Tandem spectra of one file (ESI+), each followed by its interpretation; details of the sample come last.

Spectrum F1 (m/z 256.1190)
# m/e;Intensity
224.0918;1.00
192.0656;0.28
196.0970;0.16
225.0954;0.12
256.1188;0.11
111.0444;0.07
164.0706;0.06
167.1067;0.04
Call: Likely formula C12H17NO5 ([M+H]+, ion C12H18NO5+). Retention 291 s.
Peak assignments: 256.1188 C12H18NO5+ (precursor) | 224.0918 C11H14NO4+ (loss of CH4O) | 196.0970 C10H14NO3+ (loss of C2H4O2) | 192.0656 C10H10NO3+ (loss of C2H8O2) | 167.1067 C10H15O2+ (loss of C2H3NO3) | 164.0706 C9H10NO2+ (loss of C3H8O3) | 111.0444 C6H7O2+

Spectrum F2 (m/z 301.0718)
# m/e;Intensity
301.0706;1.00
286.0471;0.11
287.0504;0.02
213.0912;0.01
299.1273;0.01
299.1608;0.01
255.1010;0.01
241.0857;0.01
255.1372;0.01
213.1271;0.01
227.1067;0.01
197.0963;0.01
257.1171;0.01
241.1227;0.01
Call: The ion is C16H13O6+. Likely class: Flavonoids. Retention 293 s.
Peak assignments: 301.0706 C16H13O6+ (precursor) | 286.0471 C15H10O6+• | 213.0912 C14H13O2+ (loss of C2O4)

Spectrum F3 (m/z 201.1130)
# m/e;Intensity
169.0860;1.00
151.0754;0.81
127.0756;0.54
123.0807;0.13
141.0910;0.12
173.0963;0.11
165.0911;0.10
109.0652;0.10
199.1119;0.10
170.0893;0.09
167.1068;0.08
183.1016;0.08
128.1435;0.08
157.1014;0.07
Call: The ion is C10H17O4+. Retention 293 s.
Peak assignments: 183.1016 C10H15O3+ (loss of H2O) | 169.0860 C9H13O3+ (loss of CH4O) | 165.0911 C10H13O2+ (loss of 2 H2O) | 151.0754 C9H11O2+ (loss of CH6O2) | 141.0910 C8H13O2+ (loss of C2H4O2) | 127.0756 C7H11O2+ (loss of C3H6O2) | 123.0807 C8H11O+ (loss of C2H6O3) | 109.0652 C7H9O+ (loss of C3H8O3)

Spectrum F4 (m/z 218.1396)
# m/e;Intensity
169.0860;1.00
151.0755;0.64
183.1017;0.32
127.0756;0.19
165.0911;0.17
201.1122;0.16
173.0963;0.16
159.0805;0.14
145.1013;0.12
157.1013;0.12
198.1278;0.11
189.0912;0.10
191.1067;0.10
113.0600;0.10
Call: The ion is C10H20NO4+. Retention 294 s.
Peak assignments: 201.1122 C10H17O4+ (loss of NH3) | 183.1017 C10H15O3+ (loss of H2O + NH3) | 169.0860 C9H13O3+ (loss of CH7NO) | 165.0911 C10H13O2+ (loss of 2 H2O + NH3) | 151.0755 C9H11O2+ (loss of CH9NO2) | 127.0756 C7H11O2+ (loss of C3H9NO2) | 113.0600 C6H9O2+

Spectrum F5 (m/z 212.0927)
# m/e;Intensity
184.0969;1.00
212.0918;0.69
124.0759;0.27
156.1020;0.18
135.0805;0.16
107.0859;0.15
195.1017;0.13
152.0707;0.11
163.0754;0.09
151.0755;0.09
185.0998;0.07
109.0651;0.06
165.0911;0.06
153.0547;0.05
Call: The ion is C10H14NO4+. Retention 298 s.
Peak assignments: 212.0918 C10H14NO4+ (precursor) | 184.0969 C9H14NO3+ (loss of CO) | 156.1020 C8H14NO2+ (loss of C2O2) | 153.0547 C8H9O3+ (loss of C2H5NO) | 152.0707 C8H10NO2+ (loss of C2H4O2) | 151.0755 C9H11O2+ (loss of CH3NO2) | 135.0805 C9H11O+ (loss of CH3NO3) | 124.0759 C7H10NO+ (loss of C3H4O3) | 109.0651 C7H9O+ | 107.0859 C8H11+

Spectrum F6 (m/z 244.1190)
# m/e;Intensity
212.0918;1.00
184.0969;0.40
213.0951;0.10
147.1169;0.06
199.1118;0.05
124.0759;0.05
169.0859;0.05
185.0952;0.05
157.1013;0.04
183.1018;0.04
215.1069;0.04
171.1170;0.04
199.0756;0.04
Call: Likely formula C11H17NO5 ([M+H]+, ion C11H18NO5+). Retention 298 s.
Peak assignments: 212.0918 C10H14NO4+ (loss of CH4O) | 184.0969 C9H14NO3+ (loss of C2H4O2) | 183.1018 C10H15O3+ (loss of CH3NO2) | 169.0859 C9H13O3+ (loss of C2H5NO2) | 124.0759 C7H10NO+

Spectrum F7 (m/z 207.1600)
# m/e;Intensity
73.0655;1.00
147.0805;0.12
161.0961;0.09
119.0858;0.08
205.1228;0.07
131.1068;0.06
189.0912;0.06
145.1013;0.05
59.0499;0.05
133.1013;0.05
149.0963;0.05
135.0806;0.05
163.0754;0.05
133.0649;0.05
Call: Likely formula C10H22O4 ([M+H]+, ion C10H23O4+). Likely class: Organooxygen compounds. Retention 300 s.
Structure candidates for C10H22O4 [M+H]+, most likely first: COCC(C)OCC(C)OCC(C)O, p=23% | 2-[2-(2-methoxypropoxy)propoxy]propan-1-ol, COC(C)COC(C)COC(C)CO, p=3% | not listed, p=74%
Peak assignments: 131.1068 C7H15O2+ (loss of C3H8O2) | 119.0858 C9H11+ (loss of CH12O4) | 73.0655 C4H9O+ | 59.0499 C3H7O+

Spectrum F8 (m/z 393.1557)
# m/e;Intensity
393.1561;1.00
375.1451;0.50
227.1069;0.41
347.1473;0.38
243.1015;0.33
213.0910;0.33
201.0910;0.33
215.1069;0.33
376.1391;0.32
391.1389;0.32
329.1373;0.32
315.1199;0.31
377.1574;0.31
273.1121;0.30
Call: The ion is C20H25O8+. Retention 302 s.
Peak assignments: 393.1561 C20H25O8+ (precursor) | 375.1451 C20H23O7+ (loss of H2O) | 329.1373 C19H21O5+ (loss of CH2O2 + H2O) | 273.1121 C16H17O4+ | 243.1015 C15H15O3+ | 227.1069 C15H15O2+ | 215.1069 C14H15O2+ | 213.0910 C14H13O2+ | 201.0910 C13H13O2+

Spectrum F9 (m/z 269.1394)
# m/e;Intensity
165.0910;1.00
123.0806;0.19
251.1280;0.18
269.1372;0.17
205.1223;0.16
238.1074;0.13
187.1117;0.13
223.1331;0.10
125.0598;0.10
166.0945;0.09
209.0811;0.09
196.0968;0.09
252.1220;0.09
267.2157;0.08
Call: The ion is C14H21O5+. Retention 303 s.
Peak assignments: 269.1372 C14H21O5+ (precursor) | 251.1280 C14H19O4+ (loss of H2O) | 223.1331 C13H19O3+ (loss of CH2O2) | 209.0811 C11H13O4+ (loss of C3H8O) | 205.1223 C13H17O2+ (loss of CH2O2 + H2O) | 187.1117 C13H15O+ (loss of CH6O4) | 165.0910 C10H13O2+ | 125.0598 C7H9O2+ | 123.0806 C8H11O+

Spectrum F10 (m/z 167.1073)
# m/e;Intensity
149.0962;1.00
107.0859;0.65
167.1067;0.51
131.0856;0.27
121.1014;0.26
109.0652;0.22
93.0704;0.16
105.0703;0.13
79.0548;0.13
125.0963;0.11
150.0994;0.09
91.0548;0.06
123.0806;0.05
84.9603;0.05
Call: The ion is C10H15O2+. Retention 304 s.
Peak assignments: 167.1067 C10H15O2+ (precursor) | 149.0962 C10H13O+ (loss of H2O) | 131.0856 C10H11+ (loss of 2 H2O) | 125.0963 C8H13O+ (loss of C2H2O) | 123.0806 C8H11O+ (loss of C2H4O) | 109.0652 C7H9O+ (loss of C3H6O) | 107.0859 C8H11+ (loss of C2H4O2) | 105.0703 C8H9+ (loss of C2H6O2) | 93.0704 C7H9+ (loss of C3H6O2) | 91.0548 C7H7+ (loss of C3H8O2) | 79.0548 C6H7+ (loss of C4H8O2)

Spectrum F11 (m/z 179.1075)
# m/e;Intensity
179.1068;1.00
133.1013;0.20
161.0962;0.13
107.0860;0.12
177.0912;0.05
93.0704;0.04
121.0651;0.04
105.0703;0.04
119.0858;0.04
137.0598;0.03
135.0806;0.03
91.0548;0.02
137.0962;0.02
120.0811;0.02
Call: The ion is best explained as C11H15O2+. Retention 305 s.
Peak assignments: 179.1068 C11H15O2+ (precursor) | 161.0962 C11H13O+ (loss of H2O) | 137.0962 C9H13O+ (loss of C2H2O) | 137.0598 C8H9O2+ (loss of C3H6) | 135.0806 C9H11O+ (loss of C2H4O) | 133.1013 C10H13+ (loss of CH2O2) | 121.0651 C8H9O+ (loss of C3H6O) | 119.0858 C9H11+ (loss of C2H4O2) | 107.0860 C8H11+ (loss of C3H4O2) | 105.0703 C8H9+ (loss of C3H6O2) | 93.0704 C7H9+ (loss of C4H6O2) | 91.0548 C7H7+ (loss of C4H8O2)

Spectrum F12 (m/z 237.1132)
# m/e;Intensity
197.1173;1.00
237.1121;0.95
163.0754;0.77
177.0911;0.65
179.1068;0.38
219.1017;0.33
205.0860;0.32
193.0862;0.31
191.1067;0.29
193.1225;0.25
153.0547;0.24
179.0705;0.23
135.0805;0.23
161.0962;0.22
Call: The ion is C13H17O4+. Retention 306 s.
Peak assignments: 237.1121 C13H17O4+ (precursor) | 219.1017 C13H15O3+ (loss of H2O) | 205.0860 C12H13O3+ (loss of CH4O) | 193.1225 C12H17O2+ (loss of CO2) | 193.0862 C11H13O3+ (loss of C2H4O) | 191.1067 C12H15O2+ (loss of CH2O2) | 179.1068 C11H15O2+ (loss of C2H2O2) | 179.0705 C10H11O3+ (loss of C3H6O) | 177.0911 C11H13O2+ (loss of C2H4O2) | 163.0754 C10H11O2+ (loss of C3H6O2) | 161.0962 C11H13O+ (loss of C2H4O3) | 153.0547 C8H9O3+ (loss of C5H8O) | 135.0805 C9H11O+

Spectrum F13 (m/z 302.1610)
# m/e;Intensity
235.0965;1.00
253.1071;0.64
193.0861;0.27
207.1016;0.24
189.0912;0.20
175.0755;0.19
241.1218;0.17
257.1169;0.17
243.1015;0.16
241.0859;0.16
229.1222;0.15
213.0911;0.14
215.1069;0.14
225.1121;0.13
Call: The ion is C14H24NO6+. Retention 306 s.
Peak assignments: 253.1071 C13H17O5+ (loss of CH7NO) | 235.0965 C13H15O4+ (loss of CH9NO2) | 225.1121 C12H17O4+ (loss of C2H7NO2) | 213.0911 C14H13O2+ (loss of H11NO4) | 207.1016 C12H15O3+ (loss of C2H9NO3) | 193.0861 C11H13O3+ | 189.0912 C12H13O2+ | 175.0755 C11H11O2+

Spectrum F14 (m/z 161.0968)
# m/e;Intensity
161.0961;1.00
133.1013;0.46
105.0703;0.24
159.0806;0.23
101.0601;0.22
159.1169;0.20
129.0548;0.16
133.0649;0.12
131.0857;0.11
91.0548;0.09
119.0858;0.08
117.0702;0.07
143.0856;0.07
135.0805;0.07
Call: The ion is C11H13O+. Retention 306 s.
Peak assignments: 161.0961 C11H13O+ (precursor) | 143.0856 C11H11+ (loss of H2O) | 135.0805 C9H11O+ (loss of C2H2) | 133.1013 C10H13+ (loss of CO) | 133.0649 C9H9O+ (loss of C2H4) | 131.0857 C10H11+ (loss of CH2O) | 119.0858 C9H11+ (loss of C2H2O) | 117.0702 C9H9+ (loss of C2H4O) | 105.0703 C8H9+ (loss of C3H4O) | 91.0548 C7H7+ (loss of C4H6O)

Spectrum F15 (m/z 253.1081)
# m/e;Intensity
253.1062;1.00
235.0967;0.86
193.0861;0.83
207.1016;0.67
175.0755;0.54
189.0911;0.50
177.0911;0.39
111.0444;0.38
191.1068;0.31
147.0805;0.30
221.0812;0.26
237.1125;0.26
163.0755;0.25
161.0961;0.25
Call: The ion is C13H17O5+. May be an in-source fragment of F13. Retention 306 s.
Peak assignments: 253.1062 C13H17O5+ (precursor) | 235.0967 C13H15O4+ (loss of H2O) | 221.0812 C12H13O4+ (loss of CH4O) | 207.1016 C12H15O3+ (loss of CH2O2) | 193.0861 C11H13O3+ (loss of C2H4O2) | 191.1068 C12H15O2+ (loss of CH2O3) | 189.0911 C12H13O2+ (loss of CH2O2 + H2O) | 177.0911 C11H13O2+ (loss of C2H4O3) | 175.0755 C11H11O2+ (loss of C2H6O3) | 163.0755 C10H11O2+ (loss of C3H6O3) | 161.0961 C11H13O+ (loss of C2H4O4) | 147.0805 C10H11O+ | 111.0444 C6H7O2+

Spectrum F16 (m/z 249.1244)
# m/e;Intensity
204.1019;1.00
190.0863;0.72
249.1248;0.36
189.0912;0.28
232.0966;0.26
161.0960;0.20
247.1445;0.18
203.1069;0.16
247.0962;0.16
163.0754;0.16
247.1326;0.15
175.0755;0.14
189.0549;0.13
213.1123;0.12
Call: Best ion formula, uncertain: C13H17N2O3+. Retention 306 s.
Peak assignments: 249.1248 C13H17N2O3+ (precursor) | 232.0966 C13H14NO3+ (loss of NH3) | 204.1019 C12H14NO2+ (loss of CH3NO) | 190.0863 C11H12NO2+ (loss of C2H5NO) | 189.0912 C12H13O2+ (loss of CH4N2O) | 189.0549 C11H9O3+ (loss of C2H8N2) | 175.0755 C11H11O2+ (loss of C2H6N2O) | 163.0754 C10H11O2+ (loss of C3H6N2O) | 161.0960 C11H13O+ (loss of C2H4N2O2)

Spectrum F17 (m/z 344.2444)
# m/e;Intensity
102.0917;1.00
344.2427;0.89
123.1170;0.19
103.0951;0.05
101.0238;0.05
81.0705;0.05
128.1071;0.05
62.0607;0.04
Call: Likely formula C18H33NO5 ([M+H]+, ion C18H34NO5+). Likely class: Fatty Acyls. Retention 307 s.
Structure candidates for C18H33NO5 [M+H]+, most likely first: CCCOC(=O)CCC(=O)OC1CC(C)(C)N(CCO)C(C)(C)C1 (in silico), p=7% | CC(C)OC(=O)CCC(=O)OC1CC(C)(C)N(CCO)C(C)(C)C1 (in silico), p=4% | not listed, p=89%
Peak assignments: 344.2427 C18H34NO5+ (precursor) | 128.1071 C7H14NO+ | 123.1170 C9H15+ | 102.0917 C5H12NO+ | 101.0238 C4H5O3+ | 81.0705 C6H9+ | 62.0607 C2H8NO+

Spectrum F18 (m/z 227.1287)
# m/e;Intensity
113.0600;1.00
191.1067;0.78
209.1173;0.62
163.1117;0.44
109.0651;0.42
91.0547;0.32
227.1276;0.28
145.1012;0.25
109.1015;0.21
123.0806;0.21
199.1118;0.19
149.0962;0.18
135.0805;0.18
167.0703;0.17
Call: Likely formula C12H18O4 ([M+H]+, ion C12H19O4+). Retention 307 s.
Peak assignments: 227.1276 C12H19O4+ (precursor) | 209.1173 C12H17O3+ (loss of H2O) | 191.1067 C12H15O2+ (loss of 2 H2O) | 167.0703 C9H11O3+ (loss of C3H8O) | 163.1117 C11H15O+ (loss of CH2O2 + H2O) | 149.0962 C10H13O+ (loss of C2H6O3) | 145.1012 C11H13+ (loss of CH6O4) | 135.0805 C9H11O+ (loss of C3H8O3) | 123.0806 C8H11O+ | 113.0600 C6H9O2+ | 109.1015 C8H13+ | 109.0651 C7H9O+ | 91.0547 C7H7+

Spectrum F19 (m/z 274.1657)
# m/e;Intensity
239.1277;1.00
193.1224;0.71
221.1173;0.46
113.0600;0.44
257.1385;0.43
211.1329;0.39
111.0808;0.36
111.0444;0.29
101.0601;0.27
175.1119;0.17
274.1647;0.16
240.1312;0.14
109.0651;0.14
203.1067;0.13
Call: The ion is C13H24NO5+. Retention 308 s.
Peak assignments: 274.1647 C13H24NO5+ (precursor) | 257.1385 C13H21O5+ (loss of NH3) | 239.1277 C13H19O4+ (loss of H2O + NH3) | 221.1173 C13H17O3+ (loss of 2 H2O + NH3) | 211.1329 C12H19O3+ (loss of CH5NO2) | 203.1067 C13H15O2+ (loss of H9NO3) | 193.1224 C12H17O2+ (loss of CH7NO3) | 175.1119 C12H15O+ (loss of CH9NO4) | 113.0600 C6H9O2+ | 111.0808 C7H11O+ | 111.0444 C6H7O2+ | 109.0651 C7H9O+ | 101.0601 C5H9O2+

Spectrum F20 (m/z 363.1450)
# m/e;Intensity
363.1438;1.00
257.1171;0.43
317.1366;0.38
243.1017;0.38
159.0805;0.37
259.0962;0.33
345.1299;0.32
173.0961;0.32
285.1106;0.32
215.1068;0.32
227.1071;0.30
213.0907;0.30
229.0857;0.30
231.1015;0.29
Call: Likely formula C19H22O7 ([M+H]+, ion C19H23O7+). Retention 308 s.
Structure candidates for C19H22O7 [M+H]+, most likely first: Nagilactone C, CC(C)c1oc(=O)cc2c1C(O)C1OC(=O)C3(C)C(O)C4OC4C2(C)C13, p=22% | CC(CO)C1OC(=O)C=C2C3(C)CC4OC4C4(C)C(=O)OC(C34)C3OC213, p=5% | CCC1=C(C)C(=O)C23CC(C)C4(O2)C(OC)=CC(=O)C4(OO)C(=O)C13C, p=4% | not listed, p=69%
Peak assignments: 363.1438 C19H23O7+ (precursor) | 259.0962 C15H15O4+ | 257.1171 C16H17O3+ | 243.1017 C15H15O3+ | 231.1015 C14H15O3+ | 229.0857 C14H13O3+ | 227.1071 C15H15O2+ | 215.1068 C14H15O2+ | 213.0907 C14H13O2+ | 173.0961 C12H13O+ | 159.0805 C11H11O+

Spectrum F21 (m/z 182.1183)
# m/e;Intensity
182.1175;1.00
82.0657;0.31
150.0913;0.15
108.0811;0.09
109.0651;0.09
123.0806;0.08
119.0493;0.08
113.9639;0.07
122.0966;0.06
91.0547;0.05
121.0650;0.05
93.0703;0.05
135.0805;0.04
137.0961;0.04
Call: The ion is C10H16NO2+. Retention 308 s.
Peak assignments: 182.1175 C10H16NO2+ (precursor) | 150.0913 C9H12NO+ (loss of CH4O) | 137.0961 C9H13O+ (loss of CH3NO) | 135.0805 C9H11O+ (loss of CH5NO) | 123.0806 C8H11O+ (loss of C2H5NO) | 122.0966 C8H12N+ (loss of C2H4O2) | 121.0650 C8H9O+ (loss of C2H7NO) | 119.0493 C8H7O+ (loss of C2H9NO) | 109.0651 C7H9O+ (loss of C3H7NO) | 108.0811 C7H10N+ (loss of C3H6O2) | 93.0703 C7H9+ (loss of C3H7NO2) | 91.0547 C7H7+ (loss of C3H9NO2) | 82.0657 C5H8N+

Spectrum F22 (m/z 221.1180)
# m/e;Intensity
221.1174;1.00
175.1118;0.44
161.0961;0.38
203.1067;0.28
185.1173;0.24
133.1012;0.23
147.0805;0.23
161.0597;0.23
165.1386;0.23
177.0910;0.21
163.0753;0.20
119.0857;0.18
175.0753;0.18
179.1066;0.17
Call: The ion is C13H17O3+. Retention 309 s.
Peak assignments: 221.1174 C13H17O3+ (precursor) | 203.1067 C13H15O2+ (loss of H2O) | 179.1066 C11H15O2+ (loss of C2H2O) | 177.0910 C11H13O2+ (loss of C2H4O) | 175.1118 C12H15O+ (loss of CH2O2) | 175.0753 C11H11O2+ (loss of C2H6O) | 163.0753 C10H11O2+ (loss of C3H6O) | 161.0961 C11H13O+ (loss of C2H4O2) | 161.0597 C10H9O2+ (loss of C3H8O) | 147.0805 C10H11O+ (loss of C3H6O2) | 133.1012 C10H13+ (loss of C3H4O3) | 119.0857 C9H11+

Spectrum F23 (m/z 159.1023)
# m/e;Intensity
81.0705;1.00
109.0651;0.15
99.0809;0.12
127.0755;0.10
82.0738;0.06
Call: Likely formula C8H14O3 ([M+H]+, ion C8H15O3+). Retention 311 s.
Peak assignments: 127.0755 C7H11O2+ (loss of CH4O) | 109.0651 C7H9O+ (loss of CH6O2) | 99.0809 C6H11O+ (loss of C2H4O2) | 81.0705 C6H9+ (loss of C2H6O3)

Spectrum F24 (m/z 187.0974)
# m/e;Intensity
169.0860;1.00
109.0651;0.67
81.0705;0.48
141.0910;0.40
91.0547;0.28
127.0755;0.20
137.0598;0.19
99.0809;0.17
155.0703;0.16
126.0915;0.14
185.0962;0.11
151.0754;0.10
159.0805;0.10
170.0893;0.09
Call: Likely formula C9H14O4 ([M+H]+, ion C9H15O4+). Retention 311 s.
Peak assignments: 169.0860 C9H13O3+ (loss of H2O) | 155.0703 C8H11O3+ (loss of CH4O) | 151.0754 C9H11O2+ (loss of 2 H2O) | 141.0910 C8H13O2+ (loss of CH2O2) | 137.0598 C8H9O2+ (loss of CH6O2) | 127.0755 C7H11O2+ (loss of C2H4O2) | 109.0651 C7H9O+ (loss of C2H6O3) | 99.0809 C6H11O+ (loss of C3H4O3) | 91.0547 C7H7+ (loss of C2H8O4) | 81.0705 C6H9+

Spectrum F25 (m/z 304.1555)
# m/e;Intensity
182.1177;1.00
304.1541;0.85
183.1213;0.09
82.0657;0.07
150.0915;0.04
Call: [M+H]+ of Cocaine (C17H21NO4); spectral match. COC(=O)C1C(OC(=O)c2ccccc2)CC2CCC1N2C. (Benzenoids > Benzene and substituted derivatives). Retention 311 s.
Peak assignments: 304.1541 C17H22NO4+ (precursor) | 182.1177 C10H16NO2+ (piece *C1CC2CCC(C1C(=O)OC)N2C) | 150.0915 C9H12NO+ | 82.0657 C5H8N+

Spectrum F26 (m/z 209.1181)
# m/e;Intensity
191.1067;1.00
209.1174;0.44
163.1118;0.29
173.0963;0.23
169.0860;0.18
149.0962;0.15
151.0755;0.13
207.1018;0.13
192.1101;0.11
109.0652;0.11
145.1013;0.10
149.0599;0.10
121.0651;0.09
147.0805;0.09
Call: The ion is C12H17O3+. Retention 313 s.
Peak assignments: 209.1174 C12H17O3+ (precursor) | 191.1067 C12H15O2+ (loss of H2O) | 173.0963 C12H13O+ (loss of 2 H2O) | 169.0860 C9H13O3+ (loss of C3H4) | 163.1118 C11H15O+ (loss of CH2O2) | 151.0755 C9H11O2+ (loss of C3H6O) | 149.0962 C10H13O+ (loss of C2H4O2) | 149.0599 C9H9O2+ (loss of C3H8O) | 147.0805 C10H11O+ (loss of C2H6O2) | 145.1013 C11H13+ (loss of CH2O2 + H2O) | 121.0651 C8H9O+ (loss of C4H8O2) | 109.0652 C7H9O+

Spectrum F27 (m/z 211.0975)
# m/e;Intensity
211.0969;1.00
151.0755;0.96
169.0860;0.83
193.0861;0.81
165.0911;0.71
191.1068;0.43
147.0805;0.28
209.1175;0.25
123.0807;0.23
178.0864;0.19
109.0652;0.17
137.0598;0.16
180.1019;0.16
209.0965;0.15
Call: The ion is C11H15O4+. Retention 313 s.
Peak assignments: 211.0969 C11H15O4+ (precursor) | 193.0861 C11H13O3+ (loss of H2O) | 169.0860 C9H13O3+ (loss of C2H2O) | 165.0911 C10H13O2+ (loss of CH2O2) | 151.0755 C9H11O2+ (loss of C2H4O2) | 147.0805 C10H11O+ (loss of CH2O2 + H2O) | 137.0598 C8H9O2+ (loss of C3H6O2) | 123.0807 C8H11O+ (loss of C3H4O3) | 109.0652 C7H9O+

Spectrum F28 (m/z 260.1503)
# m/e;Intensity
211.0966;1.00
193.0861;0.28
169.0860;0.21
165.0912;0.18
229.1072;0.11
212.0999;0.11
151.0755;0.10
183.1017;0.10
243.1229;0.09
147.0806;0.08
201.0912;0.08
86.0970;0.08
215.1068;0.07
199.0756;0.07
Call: Likely formula C12H18O5 ([M+NH4]+, ion C12H22NO5+). Retention 314 s.
Peak assignments: 243.1229 C12H19O5+ (loss of NH3) | 229.1072 C11H17O5+ (loss of CH5N) | 211.0966 C11H15O4+ (loss of CH7NO) | 193.0861 C11H13O3+ (loss of CH9NO2) | 183.1017 C10H15O3+ (loss of C2H7NO2) | 169.0860 C9H13O3+ (loss of C3H9NO2) | 165.0912 C10H13O2+ (loss of C2H9NO3) | 151.0755 C9H11O2+ | 147.0806 C10H11O+

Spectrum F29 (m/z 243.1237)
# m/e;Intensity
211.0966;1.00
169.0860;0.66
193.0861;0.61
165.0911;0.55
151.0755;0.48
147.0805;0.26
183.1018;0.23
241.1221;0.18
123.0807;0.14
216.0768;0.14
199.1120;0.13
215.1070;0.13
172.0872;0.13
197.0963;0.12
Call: Likely formula C12H18O5 ([M+H]+, ion C12H19O5+). Retention 314 s.
Peak assignments: 211.0966 C11H15O4+ (loss of CH4O) | 193.0861 C11H13O3+ (loss of CH6O2) | 183.1018 C10H15O3+ (loss of C2H4O2) | 169.0860 C9H13O3+ (loss of C3H6O2) | 165.0911 C10H13O2+ (loss of C2H6O3) | 151.0755 C9H11O2+ (loss of C3H8O3) | 147.0805 C10H11O+ (loss of C2H8O4) | 123.0807 C8H11O+

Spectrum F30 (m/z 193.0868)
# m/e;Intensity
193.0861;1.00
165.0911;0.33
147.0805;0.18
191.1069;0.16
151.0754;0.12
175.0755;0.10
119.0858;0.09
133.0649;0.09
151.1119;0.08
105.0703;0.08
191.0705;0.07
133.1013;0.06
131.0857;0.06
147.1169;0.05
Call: The ion is C11H13O3+. May be an in-source fragment of F27. Retention 315 s.
Peak assignments: 193.0861 C11H13O3+ (precursor) | 175.0755 C11H11O2+ (loss of H2O) | 165.0911 C10H13O2+ (loss of CO) | 151.0754 C9H11O2+ (loss of C2H2O) | 147.0805 C10H11O+ (loss of CH2O2) | 133.0649 C9H9O+ (loss of C2H4O2) | 131.0857 C10H11+ (loss of CH2O3) | 119.0858 C9H11+ (loss of C2H2O3) | 105.0703 C8H9+ (loss of C3H4O3)

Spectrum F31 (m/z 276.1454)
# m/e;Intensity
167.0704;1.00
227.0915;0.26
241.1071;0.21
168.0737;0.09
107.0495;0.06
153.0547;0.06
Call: Likely formula C12H18O6 ([M+NH4]+, ion C12H22NO6+). Retention 318 s.
Peak assignments: 241.1071 C12H17O5+ (loss of H2O + NH3) | 227.0915 C11H15O5+ (loss of CH7NO) | 167.0704 C9H11O3+ | 107.0495 C7H7O+

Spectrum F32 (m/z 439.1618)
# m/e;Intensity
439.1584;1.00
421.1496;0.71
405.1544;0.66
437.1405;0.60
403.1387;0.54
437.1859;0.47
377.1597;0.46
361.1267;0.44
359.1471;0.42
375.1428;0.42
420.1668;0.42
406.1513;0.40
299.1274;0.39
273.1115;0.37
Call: The ion is C21H27O10+. Retention 319 s.
Peak assignments: 439.1584 C21H27O10+ (precursor) | 421.1496 C21H25O9+ (loss of H2O) | 403.1387 C21H23O8+ (loss of 2 H2O) | 377.1597 C20H25O7+ (loss of CH2O3) | 375.1428 C20H23O7+ (loss of CH2O2 + H2O) | 299.1274 C18H19O4+ | 273.1115 C16H17O4+

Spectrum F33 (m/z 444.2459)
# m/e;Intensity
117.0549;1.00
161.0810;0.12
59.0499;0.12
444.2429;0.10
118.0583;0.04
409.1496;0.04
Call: Likely formula C18H34O11 ([M+NH4]+, ion C18H38NO11+). Retention 321 s.
Structure candidates for C18H34O11 [M+NH4]+, most likely first: COC(=O)COCCOCCOCCOCCOCCOCCOCC(=O)OC, p=46% | O=C(O)CCOCCOCCOCCOCCOCCOCCOCCC(=O)O, p=5% | not listed, p=49%
Peak assignments: 444.2429 C18H38NO11+ (precursor) | 161.0810 C7H13O4+ | 117.0549 C5H9O3+ | 59.0499 C3H7O+

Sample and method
Listed for the study as a whole: Synechococcus, environmental samples
MS platform: Q Exactive HF-X
Preparation in this study: Solid-phase extracted (PPL) marine DOM samples; LC-MS/MS on Q Exactive HF-X, positive ionisation, MS2 acquisition.
Study design: Interlaboratory comparison of LC-MS analysis of marine dissolved organic matter and algal extracts. Runs are replicate injections of DOM samples and blanks from one lab in positive mode.
Method: positive mode, MS2, Q Exactive HF-X
Data set: DOM Interlab-LCMS 2021 - lab 18
